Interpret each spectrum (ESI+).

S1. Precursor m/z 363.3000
{"peak_list": {"69.0705": [266, "C5H9+"], "72.0814": [734, "C4H10N+"], "83.0861": [96, "C6H11+"], "135.0805": [108, "C9H11O+"], "151.0753": [245, "C9H11O2+"], "163.0752": [307, "C10H11O2+"], "165.0910": [86, "C10H13O2+ loss of C12H26N2"], "175.1117": [95, "C12H15O+ loss of C10H24N2O"], "247.2054": [105, "C17H27O+ loss of C5H12N2O"], "257.1898": 84, "275.2000": [264, "C18H27O2+ loss of C4H12N2"], "292.2267": [420, "C18H30NO2+ loss of C4H9N"], "346.2735": [730, "C22H36NO2+ loss of NH3"], "363.3001": [999, "precursor"]}}
Annotation: Likely formula C22H38N2O2 ([M+H]+, ion C22H39N2O2+). Elutes at 4.9 min.

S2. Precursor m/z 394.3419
{"peak_list": {"70.0659": 24, "72.0449": 27, "72.0814": [78, "C4H10N+"], "81.0703": 21, "100.0760": [999, "C5H10NO+"], "101.0794": 37, "133.1017": 20, "171.1487": 32, "278.2474": [113, "C18H32NO+ loss of C5H12N2O"], "376.3312": 27, "377.3162": 39, "394.3425": [865, "precursor"]}}
Annotation: Likely formula C23H43N3O2 ([M+H]+, ion C23H44N3O2+). Elutes at 4.9 min.
Candidates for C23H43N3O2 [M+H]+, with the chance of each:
  CCCCCC=CCC=CCCCC(=O)NCCCCNCCCNC(C)=O (in silico): 0.15
  not listed: 0.85

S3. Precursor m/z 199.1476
{"peak_list": {"69.0704": [39, "C5H9+ loss of C10H10"], "74.0971": 37, "91.0548": [30, "C7H7+ loss of C8H12"], "95.0862": [38, "C7H11+ loss of C8H8"], "105.0699": [54, "C8H9+ loss of C7H10"], "119.0856": [41, "C9H11+ loss of C6H8"], "129.0694": [36, "C10H9+ loss of C5H10"], "131.0856": [26, "C10H11+ loss of C5H8"], "143.0855": [119, "C11H11+ loss of C4H8"], "157.1011": [227, "C12H13+ loss of C3H6"], "171.1168": [101, "C13H15+ loss of C2H4"], "181.8371": 21, "184.1235": 29, "199.1481": [999, "precursor"]}}
Annotation: Composition C15H19+; not identified further. Elutes at 5.0 min.

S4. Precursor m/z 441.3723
{"peak_list": {"81.0704": [342, "C6H9+"], "95.0859": [999, "C7H11+"], "107.0855": [374, "C8H11+"], "109.1015": [477, "C8H13+"], "121.1015": [422, "C9H13+"], "133.1012": [324, "C10H13+"], "135.1168": [306, "C10H15+"], "147.1174": [330, "C11H15+"], "149.1325": [376, "C11H17+"], "161.1328": [290, "C12H17+"], "163.1484": [293, "C12H19+"], "201.1641": [270, "C15H21+"], "203.1796": [306, "C15H23+"], "423.3623": [278, "C30H47O+ loss of H2O"]}}
Annotation: Composition C30H49O2+; not identified further. Elutes at 5.0 min.

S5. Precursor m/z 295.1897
{"peak_list": {"69.0706": [41, "C5H9+"], "81.0705": [68, "C6H9+"], "83.0861": [61, "C6H11+"], "93.0703": 37, "95.0859": [54, "C7H11+"], "107.0856": [41, "C8H11+ loss of C9H16O4"], "121.1014": 39, "123.0442": [999, "C7H7O2+ loss of C10H20O2"], "149.0599": [56, "C9H9O2+ loss of C8H18O2"], "163.0752": [104, "C10H11O2+ loss of C7H16O2"], "249.1851": [55, "C16H25O2+ loss of CH2O2"], "277.1795": [449, "C17H25O3+ loss of H2O"], "277.2149": 54, "278.1828": 43}}
Annotation: Likely formula C17H26O4 ([M+H]+, ion C17H27O4+). Elutes at 5.1 min.
Candidates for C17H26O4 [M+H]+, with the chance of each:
  O=C(O)CCCCCCCCCCc1cc(O)cc(O)c1 (in silico): 0.20
  11-(3,4-dihydroxyphenyl)undecanoic acid, O=C(O)CCCCCCCCCCc1ccc(O)c(O)c1: 0.04
  not listed: 0.76

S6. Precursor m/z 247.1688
{"peak_list": {"81.0704": [139, "C6H9+ loss of C10H14O2"], "95.0858": [152, "C7H11+ loss of C9H12O2"], "101.0602": [115, "C5H9O2+ loss of C11H14"], "105.0702": [307, "C8H9+ loss of C8H14O2"], "119.0856": [326, "C9H11+ loss of C7H12O2"], "124.0871": 218, "133.1013": [220, "C10H13+ loss of C6H10O2"], "145.1007": [113, "C11H13+ loss of C5H10O2"], "147.1166": [323, "C11H15+ loss of C5H8O2"], "169.1009": [148, "C13H13+ loss of C3H10O2"], "187.1480": [420, "C14H19+ loss of C2H4O2"], "211.1479": [235, "C16H19+ loss of 2 H2O"], "229.1587": [145, "C16H21O+ loss of H2O"], "247.1691": [999, "precursor"]}}
Annotation: Composition C16H23O2+; not identified further. Elutes at 5.1 min.

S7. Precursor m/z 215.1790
{"peak_list": {"81.0704": [65, "C6H9+ loss of C10H14"], "93.0702": [57, "C7H9+ loss of C9H14"], "95.0858": [48, "C7H11+ loss of C9H12"], "105.0703": [92, "C8H9+ loss of C8H14"], "107.0858": [87, "C8H11+ loss of C8H12"], "119.0859": [92, "C9H11+ loss of C7H12"], "121.1015": [83, "C9H13+ loss of C7H10"], "131.0856": [45, "C10H11+ loss of C6H12"], "133.1012": [123, "C10H13+ loss of C6H10"], "145.1010": [106, "C11H13+ loss of C5H10"], "147.1173": [45, "C11H15+ loss of C5H8"], "159.1167": [140, "C12H15+ loss of C4H8"], "173.1324": [85, "C13H17+ loss of C3H6"], "215.1793": [999, "precursor"]}}
Annotation: Composition C16H23+; not identified further. Elutes at 5.1 min.

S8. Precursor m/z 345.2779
{"peak_list": {"81.0702": [86, "C6H9+"], "95.0859": [58, "C7H11+"], "107.0858": [66, "C8H11+"], "145.1010": [77, "C11H13+"], "147.1164": [113, "C11H15+ loss of C12H22O2"], "159.1168": [128, "C12H15+ loss of C11H22O2"], "161.1323": [66, "C12H17+ loss of C11H20O2"], "173.1323": [111, "C13H17+ loss of C10H20O2"], "255.2103": [999, "C19H27+ loss of C4H10O2"], "256.2137": 102, "273.2207": [471, "C19H29O+ loss of C4H8O"], "309.2577": [66, "C23H33+ loss of 2 H2O"], "327.2673": 101, "345.2783": [218, "precursor"]}}
Annotation: Composition C23H37O2+; not identified further. Elutes at 5.1 min.

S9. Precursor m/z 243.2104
{"peak_list": {"81.0704": [127, "C6H9+ loss of C12H18"], "95.0860": [155, "C7H11+ loss of C11H16"], "107.0859": [79, "C8H11+ loss of C10H16"], "109.1014": [82, "C8H13+ loss of C10H14"], "121.1014": [75, "C9H13+ loss of C9H14"], "133.1014": [96, "C10H13+ loss of C8H14"], "135.1167": [117, "C10H15+ loss of C8H12"], "147.1167": [142, "C11H15+ loss of C7H12"], "149.1323": [101, "C11H17+ loss of C7H10"], "161.1325": [92, "C12H17+ loss of C6H10"], "173.1322": [75, "C13H17+ loss of C5H10"], "187.1480": [149, "C14H19+ loss of C4H8"], "201.1635": [57, "C15H21+ loss of C3H6"], "243.2106": [999, "precursor"]}}
Annotation: Composition C18H27+; not identified further. Elutes at 5.1 min.

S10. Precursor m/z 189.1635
{"peak_list": {"79.0548": [29, "C6H7+ loss of C8H14"], "81.0704": [139, "C6H9+ loss of C8H12"], "91.0545": [43, "C7H7+ loss of C7H14"], "93.0704": [124, "C7H9+ loss of C7H12"], "95.0860": [221, "C7H11+ loss of C7H10"], "105.0701": [86, "C8H9+ loss of C6H12"], "107.0859": [193, "C8H11+ loss of C6H10"], "109.1015": [81, "C8H13+ loss of C6H8"], "119.0857": [127, "C9H11+ loss of C5H10"], "121.1014": [53, "C9H13+ loss of C5H8"], "133.1012": [268, "C10H13+ loss of C4H8"], "147.1167": [149, "C11H15+ loss of C3H6"], "161.1324": [82, "C12H17+ loss of C2H4"], "189.1637": [999, "precursor"]}}
Annotation: Composition C14H21+; not identified further. Elutes at 5.1 min.

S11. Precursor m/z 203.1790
{"peak_list": {"81.0704": [158, "C6H9+ loss of C9H14"], "93.0704": [106, "C7H9+ loss of C8H14"], "95.0860": [244, "C7H11+ loss of C8H12"], "107.0859": [215, "C8H11+ loss of C7H12"], "109.1015": [149, "C8H13+ loss of C7H10"], "119.0856": [99, "C9H11+ loss of C6H12"], "121.1013": [158, "C9H13+ loss of C6H10"], "133.1014": [137, "C10H13+ loss of C5H10"], "143.0855": 87, "147.1167": [280, "C11H15+ loss of C4H8"], "159.1165": [92, "C12H15+ loss of C3H8"], "175.1483": [91, "C13H19+ loss of C2H4"], "185.1322": 144, "203.1795": [999, "precursor"]}}
Annotation: Composition C15H23+; not identified further. Elutes at 5.1 min.

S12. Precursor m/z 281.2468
{"peak_list": {"55.0550": [398, "C4H7+"], "67.0549": [374, "C5H7+"], "69.0706": [927, "C5H9+"], "81.0704": [785, "C6H9+"], "83.0861": [999, "C6H11+ loss of C12H22O2"], "95.0859": [827, "C7H11+ loss of C11H22O2"], "97.1016": [859, "C7H13+ loss of C11H20O2"], "109.1015": [536, "C8H13+ loss of C10H20O2"], "111.1171": [336, "C8H15+ loss of C10H18O2"], "121.1012": [484, "C9H13+ loss of C9H20O2"], "133.1012": [328, "C10H13+ loss of C8H20O2"], "135.1168": [404, "C10H15+ loss of C8H18O2"], "245.2263": [390, "C18H29+ loss of 2 H2O"], "263.2367": [386, "C18H31O+ loss of H2O"]}}
Annotation: Composition C18H33O2+; not identified further. Elutes at 5.2 min.

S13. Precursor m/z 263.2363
{"peak_list": {"67.0549": [281, "C5H7+ loss of C13H24O"], "81.0704": [568, "C6H9+ loss of C12H22O"], "93.0703": [149, "C7H9+ loss of C11H22O"], "95.0859": [596, "C7H11+ loss of C11H20O"], "107.0858": [150, "C8H11+ loss of C10H20O"], "109.1014": [365, "C8H13+ loss of C10H18O"], "121.1013": [260, "C9H13+ loss of C9H18O"], "123.1169": [174, "C9H15+ loss of C9H16O"], "133.1012": [174, "C10H13+ loss of C8H18O"], "135.1167": [199, "C10H15+ loss of C8H16O"], "149.1324": [197, "C11H17+ loss of C7H14O"], "161.1324": [136, "C12H17+ loss of C6H14O"], "245.2261": [418, "C18H29+ loss of H2O"], "263.2366": [999, "precursor"]}}
Annotation: Composition C18H31O+; not identified further. Elutes at 5.2 min.

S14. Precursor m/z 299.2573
{"peak_list": {"67.0549": [400, "C5H7+"], "69.0705": [804, "C5H9+"], "81.0704": [571, "C6H9+"], "83.0861": [829, "C6H11+"], "95.0860": [622, "C7H11+"], "97.1016": [999, "C7H13+"], "107.0858": [277, "C8H11+ loss of C10H24O3"], "109.1013": [438, "C8H13+ loss of C10H22O3"], "111.1173": [369, "C8H15+ loss of C10H20O3"], "121.1013": [383, "C9H13+ loss of C9H22O3"], "135.1169": [276, "C10H15+ loss of C8H20O3"], "149.1323": [338, "C11H17+ loss of C7H18O3"], "245.2270": [330, "C18H29+ loss of 3 H2O"], "263.2370": [398, "C18H31O+ loss of 2 H2O"]}}
Annotation: Composition C18H35O3+; not identified further. Elutes at 5.2 min.

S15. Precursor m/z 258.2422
{"peak_list": {"56.0502": [82, "C3H6N+"], "57.0706": [76, "C4H9+"], "60.0450": [170, "C2H6NO+ loss of C13H26O"], "69.0706": [64, "C5H9+ loss of C10H23NO2"], "81.0704": [63, "C6H9+ loss of C9H23NO2"], "83.0861": [69, "C6H11+ loss of C9H21NO2"], "95.0856": [105, "C7H11+ loss of C8H21NO2"], "97.1015": [70, "C7H13+ loss of C8H19NO2"], "109.1015": [53, "C8H13+ loss of C7H19NO2"], "140.0683": 71, "212.2367": [107, "C14H30N+ loss of CH2O2"], "228.2321": [495, "C14H30NO+ loss of CH2O"], "240.2315": 335, "258.2426": [999, "precursor"]}}
Annotation: Composition C15H32NO2+; not identified further. Elutes at 5.2 min.

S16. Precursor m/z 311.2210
{"peak_list": {"67.0549": [240, "C5H7+"], "79.0549": [174, "C6H7+"], "81.0704": [357, "C6H9+"], "93.0703": [267, "C7H9+"], "95.0859": [373, "C7H11+"], "107.0858": [187, "C8H11+"], "109.1014": [235, "C8H13+"], "121.1013": [426, "C9H13+ loss of C9H18O4"], "135.1170": [156, "C10H15+ loss of C8H16O4"], "153.0909": [188, "C9H13O2+ loss of C9H18O2"], "167.1066": [207, "C10H15O2+ loss of C8H16O2"], "209.1170": [239, "C12H17O3+ loss of C6H14O"], "275.2005": [513, "C18H27O2+ loss of 2 H2O"], "293.2106": [999, "C18H29O3+ loss of H2O"]}}
Annotation: Composition C18H31O4+; not identified further. Elutes at 5.2 min.

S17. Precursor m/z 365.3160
{"peak_list": {"55.0549": [43, "C4H7+"], "67.0550": [54, "C5H7+"], "69.0703": [62, "C5H9+"], "72.0814": [440, "C4H10N+"], "81.0704": [88, "C6H9+"], "89.1080": [55, "C4H13N2+"], "93.0705": [72, "C7H9+"], "95.0859": [92, "C7H11+"], "119.0861": [55, "C9H11+"], "133.1005": [59, "C10H13+"], "149.1324": [57, "C11H17+"], "260.7755": 44, "348.2894": [369, "C22H38NO2+ loss of NH3"], "365.3167": [999, "precursor"]}}
Annotation: Composition C22H41N2O2+; not identified further. Elutes at 5.2 min.

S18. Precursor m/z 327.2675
{"peak_list": {"56.9656": 84, "81.0704": [102, "C6H9+"], "107.0858": [123, "C8H11+"], "109.1015": [112, "C8H13+"], "147.1167": [276, "C11H15+ loss of C12H20O"], "149.1329": [102, "C11H17+ loss of C12H18O"], "159.1169": [91, "C12H15+ loss of C11H20O"], "161.1324": [523, "C12H17+ loss of C11H18O"], "163.1482": [96, "C12H19+ loss of C11H16O"], "199.1476": [100, "C15H19+ loss of C8H16O"], "201.1638": [196, "C15H21+ loss of C8H14O"], "215.1793": [140, "C16H23+ loss of C7H12O"], "309.2571": [422, "C23H33+ loss of H2O"], "327.2675": [999, "precursor"]}}
Annotation: Composition C23H35O+; not identified further. Elutes at 5.2 min.
Candidates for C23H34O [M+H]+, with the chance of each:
  C=C1C=CCC23CCC4C(CCC5CC(O)CCC54C)C2CCC13: 0.07
  C#CC(C)C1CCC2C3CC=C4CC(O)CCC4(C)C3CCC12C: 0.06
  CC1CC(O)CC2CCC3=C4CCC5CCCCC5C4=CCC3C12: 0.03
  not listed: 0.84

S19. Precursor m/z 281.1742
{"peak_list": {"67.0551": [67, "C5H7+"], "69.0705": [78, "C5H9+"], "81.0703": [119, "C6H9+"], "91.0546": [53, "C7H7+ loss of C9H18O4"], "93.0704": [56, "C7H9+ loss of C9H16O4"], "95.0861": [86, "C7H11+ loss of C9H14O4"], "121.1013": [82, "C9H13+ loss of C7H12O4"], "123.0442": [999, "C7H7O2+ loss of C9H18O2"], "137.0596": [79, "C8H9O2+ loss of C8H16O2"], "149.0597": [201, "C9H9O2+ loss of C7H16O2"], "163.0753": [191, "C10H11O2+ loss of C6H14O2"], "221.1540": [81, "C14H21O2+ loss of C2H4O2"], "249.1481": [626, "C15H21O3+ loss of CH4O"], "250.1502": 50}}
Annotation: Likely formula C16H24O4 ([M+H]+, ion C16H25O4+). Elutes at 5.3 min.

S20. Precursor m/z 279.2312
{"peak_list": {"67.0549": [673, "C5H7+"], "69.0705": [242, "C5H9+"], "81.0704": [999, "C6H9+ loss of C12H22O2"], "93.0703": [171, "C7H9+ loss of C11H22O2"], "95.0859": [863, "C7H11+ loss of C11H20O2"], "107.0860": [197, "C8H11+ loss of C10H20O2"], "109.1014": [387, "C8H13+ loss of C10H18O2"], "123.1168": [224, "C9H15+ loss of C9H16O2"], "137.1321": [158, "C10H17+ loss of C8H14O2"], "149.0236": 161, "206.1138": 232, "215.1193": 292, "224.1242": 248, "279.2326": [403, "precursor"]}}
Annotation: Composition C18H31O2+; not identified further. Elutes at 5.3 min.

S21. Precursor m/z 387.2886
{"peak_list": {"81.0704": [285, "C6H9+"], "115.0755": [328, "C6H11O2+"], "133.1014": [223, "C10H13+"], "135.1165": [238, "C10H15+"], "145.1009": [190, "C11H13+"], "147.1165": [368, "C11H15+"], "159.1167": [529, "C12H15+"], "161.1323": [445, "C12H17+"], "173.1322": [279, "C13H17+"], "213.1637": [212, "C16H21+ loss of C9H18O3"], "337.2517": 342, "355.2624": [222, "C24H35O2+ loss of CH4O"], "369.2783": [999, "C25H37O2+ loss of H2O"], "387.2889": [390, "precursor"]}}
Annotation: Composition C25H39O3+; not identified further. Elutes at 5.3 min.

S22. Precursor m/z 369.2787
{"peak_list": {"81.0704": [156, "C6H9+"], "95.0858": [131, "C7H11+"], "105.0702": [154, "C8H9+"], "115.0757": [150, "C6H11O2+"], "121.1011": [119, "C9H13+"], "133.1013": [159, "C10H13+"], "145.1012": [149, "C11H13+"], "147.1168": [163, "C11H15+"], "159.1169": [319, "C12H15+"], "161.1323": [241, "C12H17+"], "173.1322": [137, "C13H17+ loss of C12H20O2"], "213.1631": [152, "C16H21+ loss of C9H16O2"], "319.2425": [106, "C24H31+ loss of CH6O2"], "369.2800": [999, "precursor"]}}
Annotation: Composition C25H37O2+; not identified further. Elutes at 5.3 min.

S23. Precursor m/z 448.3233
{"peak_list": {"75.0269": [999, "C3H7S+"], "81.0705": [89, "C6H9+"], "92.0533": [277, "C3H10NS+"], "135.1167": [94, "C10H15+"], "147.1167": [79, "C11H15+"], "159.1170": [63, "C12H15+"], "161.1320": [127, "C12H17+"], "174.0949": [86, "C8H16NOS+"], "175.1488": [90, "C13H19+"], "201.1631": [66, "C15H21+"], "321.2555": 121, "339.2680": [134, "C24H35O+ loss of C3H11NOS"], "430.3139": [438, "C27H44NOS+ loss of H2O"], "448.3239": [181, "precursor"]}}
Annotation: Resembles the [M+H-H2O]+ spectrum of Met-CDCA (CSCCC(NC(=O)CCC(C)C1CCC2C3C(O)CC4CC(O)CCC4(C)C3CCC12C)C(=O)O, m/z 506.3299); the precursor differs by -C2H2O2. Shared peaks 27, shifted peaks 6. That gives C27H46NO2S+. The scaffold is a hypothesis. Elutes at 5.3 min.

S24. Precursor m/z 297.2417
{"peak_list": {"67.0549": [374, "C5H7+"], "69.0705": [236, "C5H9+"], "79.0547": [131, "C6H7+"], "81.0704": [701, "C6H9+"], "93.0703": [241, "C7H9+"], "95.0859": [746, "C7H11+"], "107.0858": [180, "C8H11+ loss of C10H22O3"], "109.1014": [460, "C8H13+ loss of C10H20O3"], "121.1013": [345, "C9H13+ loss of C9H20O3"], "123.1169": [250, "C9H15+ loss of C9H18O3"], "135.1167": [170, "C10H15+ loss of C8H18O3"], "261.2209": [415, "C18H29O+ loss of 2 H2O"], "279.2315": [999, "C18H31O2+ loss of H2O"], "297.2424": [177, "precursor"]}}
Annotation: Composition C18H33O3+; not identified further. Elutes at 5.3 min.

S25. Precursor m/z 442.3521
{"peak_list": {"60.0815": [138, "C3H10N+"], "67.0549": [47, "C5H7+"], "69.0706": [55, "C5H9+"], "81.0703": [43, "C6H9+"], "85.0289": [999, "C4H5O2+"], "95.0857": [61, "C7H11+"], "97.1015": [60, "C7H13+"], "109.1013": [56, "C8H13+"], "119.0854": [40, "C9H11+"], "121.1012": [46, "C9H13+"], "133.1015": [42, "C10H13+"], "144.1017": [73, "C7H14NO2+"], "263.2384": [45, "C18H31O+ loss of C7H17NO4"], "442.3517": [602, "precursor"]}}
Annotation: acylcarnitine; CAR 18:1;O; C25H47NO5; [M+H]+. Elutes at 5.3 min.

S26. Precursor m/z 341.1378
{"peak_list": {"107.0497": [65, "C7H7O+"], "165.0180": [659, "C8H5O4+ loss of C12H16O"], "183.0288": [999, "C8H7O5+ loss of C12H14"], "191.0329": 71, "285.0751": [675, "C16H13O5+ loss of C4H8"], "286.0791": 74, "322.2621": 130, "341.1365": [372, "precursor"]}}
Annotation: Composition C20H21O5+; not identified further. Elutes at 5.3 min.

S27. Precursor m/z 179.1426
{"peak_list": {"67.0549": [374, "C5H7+ loss of C7H12O"], "81.0704": [821, "C6H9+ loss of C6H10O"], "91.0546": [98, "C7H7+ loss of C5H12O"], "93.0701": [152, "C7H9+ loss of C5H10O"], "95.0859": [671, "C7H11+ loss of C5H8O"], "105.0702": [155, "C8H9+ loss of C4H10O"], "109.1015": [272, "C8H13+ loss of C4H6O"], "119.0856": [237, "C9H11+ loss of C3H8O"], "121.1011": [119, "C9H13+ loss of C3H6O"], "123.1168": [101, "C9H15+ loss of C3H4O"], "133.1013": [182, "C10H13+ loss of C2H6O"], "135.1169": [214, "C10H15+ loss of C2H4O"], "161.1324": [662, "C12H17+ loss of H2O"], "179.1428": [999, "precursor"]}}
Annotation: Composition C12H19O+; not identified further. Elutes at 5.4 min.

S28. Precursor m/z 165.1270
{"peak_list": {"67.0549": [456, "C5H7+ loss of C6H10O"], "79.0548": [94, "C6H7+ loss of C5H10O"], "81.0704": [661, "C6H9+ loss of C5H8O"], "91.0546": [163, "C7H7+ loss of C4H10O"], "93.0703": [98, "C7H9+ loss of C4H8O"], "95.0860": [400, "C7H11+ loss of C4H6O"], "105.0703": [224, "C8H9+ loss of C3H8O"], "107.0859": [111, "C8H11+ loss of C3H6O"], "109.1014": [258, "C8H13+ loss of C3H4O"], "119.0856": [188, "C9H11+ loss of C2H6O"], "121.1013": [220, "C9H13+ loss of C2H4O"], "123.1169": [103, "C9H15+ loss of C2H2O"], "147.1167": [625, "C11H15+ loss of H2O"], "165.1272": [999, "precursor"]}}
Annotation: Composition C11H17O+; not identified further. Class: Organooxygen compounds. Elutes at 5.4 min.

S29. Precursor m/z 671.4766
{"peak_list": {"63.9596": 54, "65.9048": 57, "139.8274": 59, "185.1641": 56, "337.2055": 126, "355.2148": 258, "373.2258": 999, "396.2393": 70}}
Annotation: No confident match or formula. Elutes at 5.4 min.

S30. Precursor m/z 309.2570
{"peak_list": {"81.0705": [56, "C6H9+"], "93.0704": [49, "C7H9+"], "95.0860": [63, "C7H11+"], "107.0858": [70, "C8H11+"], "145.1011": [405, "C11H13+ loss of C12H20"], "147.1166": [69, "C11H15+ loss of C12H18"], "149.1325": [149, "C11H17+ loss of C12H16"], "161.1324": [80, "C12H17+ loss of C11H16"], "199.1485": [83, "C15H19+ loss of C8H14"], "201.1636": [109, "C15H21+ loss of C8H12"], "213.1632": [70, "C16H21+ loss of C7H12"], "215.1792": [131, "C16H23+ loss of C7H10"], "227.1793": [59, "C17H23+ loss of C6H10"], "309.2573": [999, "precursor"]}}
Annotation: Composition C23H33+; not identified further. May be an in-source fragment. Elutes at 5.4 min.

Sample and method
Species: Rattus norvegicus
Instrument: Q Exactive
Run details: method: C18 reverse phase, positive mode, Q Exactive; material: feces; treatment: control diet; latitude and longitude as deposited: 42.06 N, 87.67 W; extract: methanol-water methanol-water (1:1); strain: Sprague Dawley; time: time point 1
Study: ONR Primary - Stool and Plasma
Repository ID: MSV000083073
